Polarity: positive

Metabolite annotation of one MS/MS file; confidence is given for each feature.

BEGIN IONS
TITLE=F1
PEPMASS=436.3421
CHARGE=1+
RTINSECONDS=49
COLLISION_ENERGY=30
57.0705 12 C4H9+
71.0861 16 C5H11+
113.1328 12 C8H17+
126.1463 7
133.9074 6
148.0066 6
149.0234 100 C8H5O3+
167.0340 20 C8H7O4+
186.8368 6
279.1592 11 C16H23O4+
405.4955 6
END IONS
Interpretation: Likely formula C26H42O4 ([M+NH4]+, ion C26H46NO4+). Class: Benzene and substituted derivatives. Estimated probability 0.90.
Candidates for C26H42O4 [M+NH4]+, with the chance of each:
  Dinonyl phthalate, CCCCCCCCCOC(=O)c1ccccc1C(=O)OCCCCCCCCC 0.11
  Octyl decyl phthalate, CCCCCCCCCCOC(=O)c1ccccc1C(=O)OCCCCCCCC 0.05
  1-O-heptyl 2-O-undecyl benzene-1,2-dicarboxylate, CCCCCCCCCCCOC(=O)c1ccccc1C(=O)OCCCCCCC 0.04
  bis(2-ethylheptyl) benzene-1,2-dicarboxylate, CCCCCC(CC)COC(=O)c1ccccc1C(=O)OCC(CC)CCCCC 0.03
  not listed 0.77

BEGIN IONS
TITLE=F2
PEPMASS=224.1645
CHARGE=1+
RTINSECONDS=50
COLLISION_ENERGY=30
55.0185 39 C3H3O+
67.0549 40 C5H7+
81.0704 49 C6H9+
83.0497 38 C5H7O+
91.0547 34 C7H7+
95.0860 42 C7H11+
97.0288 73 C5H5O2+
109.0651 56 C7H9O+
119.0857 46 C9H11+
133.1012 40 C10H13+
137.0961 36 C9H13O+
161.1324 40 C12H17+
171.1167 35 C13H15+
207.1379 100 C13H19O2+
END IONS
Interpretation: The ion is C13H22NO2+. Estimated probability 1.00.

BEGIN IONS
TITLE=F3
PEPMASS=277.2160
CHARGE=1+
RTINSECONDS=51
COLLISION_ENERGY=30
57.0706 29 C4H9+
67.0549 21 C5H7+
79.0548 14 C6H7+
81.0705 22 C6H9+
91.0548 14 C7H7+
93.0704 22 C7H9+
95.0497 42 C6H7O+
95.0860 17 C7H11+
107.0860 13 C8H11+
109.1015 13 C8H13+
133.1013 14 C10H13+
165.1274 27 C11H17O+
179.1430 69 C12H19O+
277.2162 100 precursor
END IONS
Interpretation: The ion is C18H29O2+. Estimated probability 1.00.

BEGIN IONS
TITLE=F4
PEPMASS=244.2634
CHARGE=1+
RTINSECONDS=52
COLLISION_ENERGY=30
57.0706 6 C4H9+
58.0658 5 C3H8N+
61.0648 1 C3H9O+
62.0607 6 C2H8NO+
71.0861 4 C5H11+
72.0814 2 C4H10N+
76.0762 4 C3H10NO+
85.1018 2 C6H13+
226.2164 1
226.2525 4
244.2633 100 precursor
END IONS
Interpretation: Likely formula C15H33NO ([M+H]+, ion C15H34NO+). Estimated probability 0.86.

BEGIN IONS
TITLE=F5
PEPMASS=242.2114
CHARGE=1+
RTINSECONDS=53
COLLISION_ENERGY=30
67.0549 48 C5H7+
69.0705 45 C5H9+
71.0862 60 C5H11+
81.0705 80 C6H9+
83.0861 56 C6H11+
85.0654 40 C5H9O+
95.0860 100 C7H11+
97.1017 59 C7H13+
99.0809 99 C6H11O+
109.1015 82 C8H13+
123.1170 60 C9H15+
133.1014 41 C10H13+
189.1638 98 C14H21+
207.1743 57 C14H23O+
END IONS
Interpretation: The ion is C14H28NO2+. Estimated probability 1.00.

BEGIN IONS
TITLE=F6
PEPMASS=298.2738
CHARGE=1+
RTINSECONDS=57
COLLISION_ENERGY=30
57.0706 63 C4H9+
67.0549 35 C5H7+
69.0706 75 C5H9+
71.0862 59 C5H11+
81.0705 75 C6H9+
83.0861 78 C6H11+
95.0860 75 C7H11+
97.1017 60 C7H13+
109.1016 49 C8H13+
111.1171 34 C8H15+
155.1432 36 C10H19O+
245.2263 43 C18H29+
263.2370 49 C18H31O+
298.2741 100 precursor
END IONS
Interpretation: The ion is C18H36NO2+. Estimated probability 1.00.

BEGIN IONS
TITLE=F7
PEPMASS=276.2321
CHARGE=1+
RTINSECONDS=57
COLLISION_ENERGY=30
81.0705 27 C6H9+
93.0704 42 C7H9+
95.0861 23 C7H11+
107.0859 30 C8H11+
121.1014 33 C9H13+
133.1013 30 C10H13+
135.1169 46 C10H15+
147.1169 37 C11H15+
149.1325 33 C11H17+
161.1326 37 C12H17+
175.1482 26 C13H19+
241.1950 36 C18H25+
259.2057 66 C18H27O+
276.2322 100 precursor
END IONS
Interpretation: The ion is C18H30NO+. Estimated probability 0.98.

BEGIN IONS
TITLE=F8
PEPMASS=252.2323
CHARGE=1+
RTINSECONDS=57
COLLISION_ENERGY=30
55.0550 34 C4H7+
67.0549 48 C5H7+
69.0706 65 C5H9+
81.0705 95 C6H9+
83.0862 46 C6H11+
95.0861 100 C7H11+
109.1016 54 C8H13+
123.1170 32 C9H15+
133.1013 35 C10H13+
137.1326 31 C10H17+
151.1481 30 C11H19+
217.1952 88 C16H25+
235.2056 69 C16H27O+
252.2321 83 precursor
END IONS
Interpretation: The ion is C16H30NO+. Class: Fatty Acyls. Estimated probability 1.00.

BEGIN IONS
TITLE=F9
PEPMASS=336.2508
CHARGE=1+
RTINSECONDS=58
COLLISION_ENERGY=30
84.0610 1
84.0642 1
180.0996 1 C8H15NNaO2+
194.1155 4 C9H17NNaO2+
208.1313 2 C10H19NNaO2+
336.2510 100 precursor
END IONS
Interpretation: The ion is C18H35NNaO3+. Another ion of the same compound would help confirm this. Estimated probability 0.98.

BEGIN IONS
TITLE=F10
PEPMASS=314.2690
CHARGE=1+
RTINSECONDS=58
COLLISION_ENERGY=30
57.0706 60 C4H9+
67.0549 57 C5H7+
69.0706 32 C5H9+
71.0862 27 C5H11+
81.0705 79 C6H9+
93.0705 29 C7H9+
95.0861 73 C7H11+
109.1015 39 C8H13+
121.1014 35 C9H13+
243.2110 27 C18H27+
261.2213 52 C18H29O+
278.2476 30
279.2321 100 C18H31O2+
296.2586 93 C18H34NO2+
END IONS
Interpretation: The ion is C18H36NO3+. Estimated probability 1.00.

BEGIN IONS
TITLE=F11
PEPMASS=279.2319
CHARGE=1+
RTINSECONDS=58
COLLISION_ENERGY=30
57.0707 63 C4H9+
67.0550 66 C5H7+
69.0706 28 C5H9+
81.0706 81 C6H9+
93.0705 31 C7H9+
95.0861 67 C7H11+
107.0860 22 C8H11+
109.1017 35 C8H13+
121.1015 29 C9H13+
127.1120 27 C8H15O+
135.1171 29 C10H15+
261.2217 24 C18H29O+
262.2251 21
279.2323 100 precursor
END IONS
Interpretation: The ion is C18H31O2+. Estimated probability 1.00. May be an in-source fragment of F10.

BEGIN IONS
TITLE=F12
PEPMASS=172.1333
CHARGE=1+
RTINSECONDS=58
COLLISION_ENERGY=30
55.0550 4 C4H7+
59.0499 5 C3H7O+
67.0550 65 C5H7+
71.0499 4
81.0705 6 C6H9+
83.0862 6 C6H11+
91.0549 4
93.0705 3
95.0862 8 C7H11+
109.1016 100 C8H13+
111.0808 4 C7H11O+
119.0859 7 C9H11+
137.0963 5 C9H13O+
155.1068 8 C9H15O2+
END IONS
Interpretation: The ion is C9H18NO2+. Estimated probability 1.00.

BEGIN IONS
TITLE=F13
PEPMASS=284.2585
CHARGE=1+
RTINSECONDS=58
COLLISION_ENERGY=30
55.0550 12 C4H7+
57.0706 6 C4H9+
67.0550 8 C5H7+
69.0706 23 C5H9+
81.0706 13 C6H9+
83.0862 14 C6H11+
93.0705 6 C7H9+
95.0861 13 C7H11+
97.1017 12 C7H13+
109.1016 9 C8H13+
133.1013 6 C10H13+
141.0912 5 C8H13O2+
252.2322 55 C16H30NO+
284.2585 100 precursor
END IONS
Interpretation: The ion is C17H34NO2+. Estimated probability 0.97.
Candidates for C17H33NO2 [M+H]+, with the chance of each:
  methyl 16-aminohexadec-9-enoate, COC(=O)CCCCCCCC=CCCCCCCN 0.22
  not listed 0.78

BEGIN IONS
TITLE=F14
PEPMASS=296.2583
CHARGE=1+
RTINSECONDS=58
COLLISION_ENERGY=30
57.0706 43 C4H9+
67.0550 36 C5H7+
69.0706 23 C5H9+
81.0706 41 C6H9+
93.0705 20 C7H9+
95.0861 40 C7H11+
107.0861 18 C8H11+
109.1017 26 C8H13+
121.1015 21 C9H13+
127.1120 28 C8H15O+
135.1170 25 C10H15+
261.2216 29 C18H29O+
279.2321 100 C18H31O2+
296.2586 38 precursor
END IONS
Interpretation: The ion is C18H34NO2+. Estimated probability 1.00. Co-elutes with F10, which gives this ion as a fragment: possibly formed in the source.

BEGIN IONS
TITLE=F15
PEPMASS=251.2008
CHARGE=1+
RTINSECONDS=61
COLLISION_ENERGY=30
67.0550 60 C5H7+
71.0863 72 C5H11+
81.0706 75 C6H9+
85.1019 39 C6H13+
93.0705 38 C7H9+
95.0861 82 C7H11+
99.0810 78 C6H11O+
109.1017 45 C8H13+
113.0965 55 C7H13O+
121.1016 33 C9H13+
125.0964 56 C8H13O+
135.1171 36 C10H15+
233.1901 30 C16H25O+
251.2008 100 precursor
END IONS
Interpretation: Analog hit: FA 18:2;O | [M+H-H2O]+ | delta -28.0313 | -C2H4. (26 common, 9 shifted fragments) Ion formula C16H27O2+. The scaffold is a hypothesis.

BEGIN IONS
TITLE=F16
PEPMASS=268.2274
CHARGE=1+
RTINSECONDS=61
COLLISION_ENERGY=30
67.0550 26 C5H7+
71.0863 25 C5H11+
81.0706 31 C6H9+
93.0705 22 C7H9+
95.0861 26 C7H11+
99.0810 38 C6H11O+
109.1017 29 C8H13+
113.0966 44 C7H13O+
121.1016 32 C9H13+
125.0965 47 C8H13O+
135.1172 27 C10H15+
233.1903 25 C16H25O+
251.2009 100 C16H27O2+
268.2275 33 precursor
END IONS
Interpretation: The ion is C16H30NO2+. Estimated probability 0.99.

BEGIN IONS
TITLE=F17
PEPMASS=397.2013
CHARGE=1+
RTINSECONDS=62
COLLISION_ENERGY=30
69.0343 3
83.0499 1
91.0550 2
107.0861 1
111.0446 1
119.0860 100 C9H11+
133.0652 2
135.0806 1
171.1173 1
199.1120 1
397.2017 7 precursor
END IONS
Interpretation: The ion is C24H29O5+. Estimated probability 0.96.

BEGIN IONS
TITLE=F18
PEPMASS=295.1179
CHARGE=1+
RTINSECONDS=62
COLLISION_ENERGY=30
57.0707 5 C4H9+
79.0549 3
81.0705 4 C6H9+
95.0861 3
97.0290 11 C5H5O2+
105.0705 4 C8H9+
107.0860 5 C8H11+
127.0392 5 C6H7O3+
133.0651 100 C9H9O+
151.0756 5 C9H11O2+
180.1463 3
277.2173 5
278.2199 18
295.1182 4 precursor
END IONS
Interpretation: The ion is C15H19O6+. Estimated probability 1.00.

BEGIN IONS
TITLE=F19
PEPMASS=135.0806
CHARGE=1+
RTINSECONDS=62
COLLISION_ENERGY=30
55.0186 2
65.0392 1
67.0549 2
79.0549 9 C6H7+
91.0548 19 C7H7+
93.0704 2
105.0704 15 C8H9+
107.0495 1
107.0860 100 C8H11+
109.0652 9 C7H9O+
119.0607 4
135.0806 10 precursor
END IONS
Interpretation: The ion is C9H11O+. Class: Benzene and substituted derivatives. Estimated probability 1.00.

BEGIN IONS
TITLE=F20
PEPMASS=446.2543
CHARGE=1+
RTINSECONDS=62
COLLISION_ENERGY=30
69.0343 6 C4H5O+
83.0498 2
85.0290 2
91.0548 2
107.0861 10 C8H11+
111.0447 2
119.0859 100 C9H11+
129.0549 3
133.0652 2
135.0807 30 C9H11O+
147.0653 2
281.1390 4 C15H21O5+
415.2119 16 C24H31O6+
446.2544 2 precursor
END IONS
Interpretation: The ion is C25H36NO6+. Estimated probability 1.00.

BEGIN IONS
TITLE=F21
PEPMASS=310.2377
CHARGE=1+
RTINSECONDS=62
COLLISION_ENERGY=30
57.0707 39 C4H9+
81.0706 17 C6H9+
85.1019 15 C6H13+
95.0498 18 C6H7O+
113.0965 17 C7H13O+
121.1016 13 C9H13+
127.1121 21 C8H15O+
149.0963 26 C10H13O+
163.1120 21 C11H15O+
247.2060 72 C17H27O+
275.2009 75 C18H27O2+
292.2272 42 C18H30NO2+
293.2114 100 C18H29O3+
310.2379 21 precursor
END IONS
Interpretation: The ion is C18H32NO3+. Estimated probability 0.96.

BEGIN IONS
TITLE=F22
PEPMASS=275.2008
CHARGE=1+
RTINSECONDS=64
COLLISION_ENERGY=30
57.0707 27 C4H9+
67.0550 11 C5H7+
81.0707 9 C6H9+
93.0706 8 C7H9+
95.0498 12 C6H7O+
107.0498 17 C7H7O+
127.1121 12 C8H15O+
131.0859 11 C10H11+
149.0965 10 C10H13O+
177.1278 14 C12H17O+
179.1434 40 C12H19O+
231.1749 9 C16H23O+
247.2061 34 C17H27O+
275.2011 100 precursor
END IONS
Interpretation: The ion is C18H27O2+. Estimated probability 1.00. Co-elutes with F21, which gives this ion as a fragment: possibly formed in the source.

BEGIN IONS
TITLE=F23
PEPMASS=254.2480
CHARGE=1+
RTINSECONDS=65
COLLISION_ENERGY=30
55.0550 18 C4H7+
57.0706 31 C4H9+
69.0706 51 C5H9+
81.0705 25 C6H9+
83.0862 57 C6H11+
95.0861 23 C7H11+
97.1017 39 C7H13+
100.0763 17 C5H10NO+
114.0917 17 C6H12NO+
135.1170 23 C10H15+
149.1326 17
219.2110 38 C16H27+
237.2214 31 C16H29O+
254.2480 100 precursor
END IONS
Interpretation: The ion is C16H32NO+. Class: Fatty Acyls. May be an in-source fragment. Estimated probability 1.00.

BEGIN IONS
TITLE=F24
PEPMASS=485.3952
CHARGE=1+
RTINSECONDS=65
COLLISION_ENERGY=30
69.0706 14 C5H9+
81.0706 22 C6H9+
83.0862 18 C6H11+
95.0861 21 C7H11+
97.1018 19 C7H13+
107.0860 16 C8H11+
109.1017 13 C8H13+
170.1177 93 C9H16NO2+
188.1282 28 C9H18NO3+
245.2267 14 C18H29+
263.2368 15
280.2642 24 C18H34NO+
298.2744 29 C18H36NO2+
467.3848 100 C27H51N2O4+
END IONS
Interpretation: The ion is C27H53N2O5+. Estimated probability 0.94.

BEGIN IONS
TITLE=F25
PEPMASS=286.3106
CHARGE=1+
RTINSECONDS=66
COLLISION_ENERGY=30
57.0707 3 C4H9+
58.0659 1 C3H8N+
62.0609 2 C2H8NO+
71.0863 3 C5H11+
72.0815 1 C4H10N+
86.0607 1
156.1751 2 C10H22N+
174.1856 7 C10H24NO+
212.2378 1 C14H30N+
230.2481 5 C14H32NO+
268.2640 3
268.2997 1
286.3108 100 precursor
END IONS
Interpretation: Likely formula C18H39NO ([M+H]+, ion C18H40NO+). Class: Organonitrogen compounds. Estimated probability 0.96.

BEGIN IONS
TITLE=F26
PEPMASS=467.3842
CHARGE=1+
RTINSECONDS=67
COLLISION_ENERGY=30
67.0550 16 C5H7+
69.0706 15 C5H9+
81.0706 24 C6H9+
83.0862 18 C6H11+
95.0861 22 C7H11+
97.1017 15 C7H13+
107.0860 14 C8H11+
109.1016 17 C8H13+
154.1228 13 C9H16NO+
170.1178 100 C9H16NO2+
188.1283 29 C9H18NO3+
263.2373 18 C18H31O+
280.2637 22 C18H34NO+
467.3849 55 precursor
END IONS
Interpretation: Ion formula probably C27H51N2O4+. Another ion of the same compound would help confirm this. Estimated probability 0.87. May be an in-source fragment of F24.

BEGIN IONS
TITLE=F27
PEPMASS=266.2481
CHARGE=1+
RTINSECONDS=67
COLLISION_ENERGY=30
55.0550 36 C4H7+
57.0706 30 C4H9+
67.0550 53 C5H7+
69.0706 64 C5H9+
81.0705 95 C6H9+
83.0862 51 C6H11+
95.0861 100 C7H11+
97.1017 27 C7H13+
109.1016 61 C8H13+
133.1014 28 C10H13+
147.1169 29
231.2109 79 C17H27+
249.2214 73 C17H29O+
266.2480 85 precursor
END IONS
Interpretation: The ion is C17H32NO+. Estimated probability 0.99.

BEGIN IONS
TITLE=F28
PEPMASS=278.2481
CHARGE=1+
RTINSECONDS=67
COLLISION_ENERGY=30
67.0550 65 C5H7+
81.0706 100 C6H9+
93.0705 30 C7H9+
95.0861 89 C7H11+
107.0860 29 C8H11+
109.1016 45 C8H13+
121.1015 31 C9H13+
123.1172 26 C9H15+
135.1171 26 C10H15+
149.1327 23 C11H17+
163.1485 28 C12H19+
243.2108 53 C18H27+
261.2215 87 C18H29O+
278.2480 59 precursor
END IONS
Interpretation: The ion is C18H32NO+. Estimated probability 0.96.

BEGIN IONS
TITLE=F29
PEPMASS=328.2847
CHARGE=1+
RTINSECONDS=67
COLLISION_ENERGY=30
67.0550 65 C5H7+
81.0705 100 C6H9+
83.0862 31 C6H11+
93.0705 35 C7H9+
95.0861 93 C7H11+
109.1016 47 C8H13+
121.1015 28 C9H13+
123.1171 28 C9H15+
243.2110 32 C18H27+
261.2214 69 C18H29O+
278.2481 87 C18H32NO+
279.2320 84 C18H31O2+
296.2586 49 C18H34NO2+
310.2739 93
END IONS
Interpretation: The ion is C19H38NO3+. Estimated probability 0.99.

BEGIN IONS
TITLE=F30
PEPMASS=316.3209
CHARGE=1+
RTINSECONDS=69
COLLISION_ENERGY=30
57.0706 6 C4H9+
70.0658 5
71.0862 5 C5H11+
79.0787 1
85.1018 2 C6H13+
88.0763 12
102.0919 1
106.0867 16
298.3103 3
316.3210 100 precursor
END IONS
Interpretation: The ion is C19H42NO2+. Estimated probability 1.00.

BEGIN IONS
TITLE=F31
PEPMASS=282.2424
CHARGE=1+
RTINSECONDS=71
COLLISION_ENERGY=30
57.0706 71 C4H9+
67.0549 28 C5H7+
81.0705 33 C6H9+
85.1018 43 C6H13+
95.0860 37 C7H11+
109.1015 31 C8H13+
113.0964 63 C7H13O+
121.1014 24 C9H13+
127.1119 48 C8H15O+
135.1169 24 C10H15+
139.1118 21 C9H15O+
155.1067 28 C9H15O2+
265.2162 100 C17H29O2+
282.2429 40 precursor
END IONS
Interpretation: The ion is C17H32NO2+. Estimated probability 0.95.

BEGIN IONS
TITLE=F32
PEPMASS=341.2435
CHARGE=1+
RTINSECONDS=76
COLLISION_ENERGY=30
67.0549 9 C5H7+
69.0705 8 C5H9+
81.0705 7 C6H9+
95.0861 8 C7H11+
97.1017 6 C7H13+
109.1016 12 C8H13+
140.1069 5 C8H14NO+
154.1227 100 C9H16NO+
171.1491 60 C9H19N2O+
279.2322 5
296.2583 10
305.2218 6
323.2323 20
341.2434 28 precursor
END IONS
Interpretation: The ion is C18H33N2O4+. Estimated probability 0.95.

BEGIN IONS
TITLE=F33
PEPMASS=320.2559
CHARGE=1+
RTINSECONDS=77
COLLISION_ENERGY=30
80.0624 1
80.0653 1
116.1436 1 C7H18N+
303.2315 1
320.2560 100 precursor
END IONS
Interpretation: The ion is C18H35NNaO2+. Another ion of the same compound would help confirm this. Estimated probability 0.98.
